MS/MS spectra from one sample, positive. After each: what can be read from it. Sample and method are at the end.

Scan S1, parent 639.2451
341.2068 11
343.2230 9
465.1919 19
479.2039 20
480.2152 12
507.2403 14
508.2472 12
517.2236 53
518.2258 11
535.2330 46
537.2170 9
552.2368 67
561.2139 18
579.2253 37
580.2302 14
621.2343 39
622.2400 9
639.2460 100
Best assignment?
C35H35N4O8+; most likely C35H34N4O8 as [M+H]+. No structure assigned. Class: Tetrapyrroles and derivatives. Confidence 0.94. tR 4.9 min.
Fragment ions: 639.2460: precursor; 621.2343: C35H33N4O7+ (H2O lost); 579.2253: C33H31N4O6+ (C2H4O2 lost); 561.2139: C33H29N4O5+ (C2H6O3 lost); 537.2170: C31H29N4O5+ (C4H6O3 lost); 508.2472: C33H34NO4+ (C2HN3O4 lost); 479.2039: C28H31O7+ (C7H4N4O lost)

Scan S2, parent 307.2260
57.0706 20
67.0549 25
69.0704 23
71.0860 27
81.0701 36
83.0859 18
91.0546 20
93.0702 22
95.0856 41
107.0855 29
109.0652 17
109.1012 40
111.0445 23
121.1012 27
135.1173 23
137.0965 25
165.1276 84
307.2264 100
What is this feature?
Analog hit: FA 18:4 | [M+H]+ | delta +30.0106 | +CH2O. Ion C19H31O3+, neutral C19H30O3. Treat the relationship as a lead only. tR 4.8 min.
Fragment ions: 307.2264: precursor; 165.1276: C11H17O+ (C8H14O2 lost); 137.0965: C9H13O+ (C10H18O2 lost); 135.1173: C10H15+ (C9H16O3 lost); 111.0445: C6H7O2+ (C13H24O lost); 109.1012: C8H13+ (C11H18O3 lost); 109.0652: C7H9O+ (C12H22O2 lost); 107.0855: C8H11+; 95.0856: C7H11+; 93.0702: C7H9+; 91.0546: C7H7+; 83.0859: C6H11+; 81.0701: C6H9+; 71.0860: C5H11+; 69.0704: C5H9+; 67.0549: C5H7+; 57.0706: C4H9+

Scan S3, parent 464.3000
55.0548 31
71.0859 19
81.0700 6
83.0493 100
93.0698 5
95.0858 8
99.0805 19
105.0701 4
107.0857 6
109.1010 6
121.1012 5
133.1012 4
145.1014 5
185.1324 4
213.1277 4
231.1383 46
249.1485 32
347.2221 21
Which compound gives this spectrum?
C26H42NO6+; most likely C26H38O6 as [M+NH4]+. No structure assigned. Class: Prenol lipids. Confidence 0.99. tR 5.0 min.
Fragment ions: 347.2221: C21H31O4+ (C5H11NO2 lost); 249.1485: C15H21O3+; 231.1383: C15H19O2+; 213.1277: C15H17O+; 185.1324: C14H17+; 145.1014: C11H13+; 133.1012: C10H13+; 109.1010: C8H13+; 107.0857: C8H11+; 105.0701: C8H9+; 99.0805: C6H11O+; 95.0858: C7H11+; 93.0698: C7H9+; 83.0493: C5H7O+; 81.0700: C6H9+; 71.0859: C5H11+; 55.0548: C4H7+

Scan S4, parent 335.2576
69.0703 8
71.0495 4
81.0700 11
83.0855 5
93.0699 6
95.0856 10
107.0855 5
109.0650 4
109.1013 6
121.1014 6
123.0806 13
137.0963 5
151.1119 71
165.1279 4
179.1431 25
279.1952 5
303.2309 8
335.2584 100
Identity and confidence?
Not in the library, but it fragments like FA 18:4 offset by +58.0419 = +C3H6O. So [M+H]+ of C21H34O3. The scaffold is a hypothesis. tR 5.1 min.
Fragment ions: 335.2584: precursor; 279.1952: C17H27O3+ (C4H8 lost); 179.1431: C12H19O+ (C9H16O2 lost); 165.1279: C11H17O+ (C10H18O2 lost); 151.1119: C10H15O+ (C11H20O2 lost); 137.0963: C9H13O+ (C12H22O2 lost); 123.0806: C8H11O+; 109.1013: C8H13+; 109.0650: C7H9O+; 107.0855: C8H11+; 95.0856: C7H11+; 93.0699: C7H9+; 83.0855: C6H11+; 81.0700: C6H9+; 71.0495: C4H7O+; 69.0703: C5H9+

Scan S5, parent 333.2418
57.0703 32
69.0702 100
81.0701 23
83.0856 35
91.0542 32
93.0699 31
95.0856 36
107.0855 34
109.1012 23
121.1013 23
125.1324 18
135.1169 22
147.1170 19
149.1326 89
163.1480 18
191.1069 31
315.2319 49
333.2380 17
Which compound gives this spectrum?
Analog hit: FA 20:3 | [M+H-H2O]+ | delta +43.9898 | +CO2. Ion formula C21H33O3+. The scaffold is a hypothesis. tR 5.1 min.
Fragment ions: 315.2319: C21H31O2+ (H2O lost); 191.1069: C12H15O2+ (C9H18O lost); 163.1480: C12H19+ (C9H14O3 lost); 149.1326: C11H17+ (C10H16O3 lost); 147.1170: C11H15+ (C10H18O3 lost); 135.1169: C10H15+ (C11H18O3 lost); 109.1012: C8H13+; 107.0855: C8H11+; 95.0856: C7H11+; 93.0699: C7H9+; 91.0542: C7H7+; 83.0856: C6H11+; 81.0701: C6H9+; 69.0702: C5H9+; 57.0703: C4H9+

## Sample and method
Source given for the study: environmental samples
MS platform: Q Exactive
Preparation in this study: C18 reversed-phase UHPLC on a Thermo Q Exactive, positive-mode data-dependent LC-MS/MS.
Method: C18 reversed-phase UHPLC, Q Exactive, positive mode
Data set: EMP 500 Metabolomics
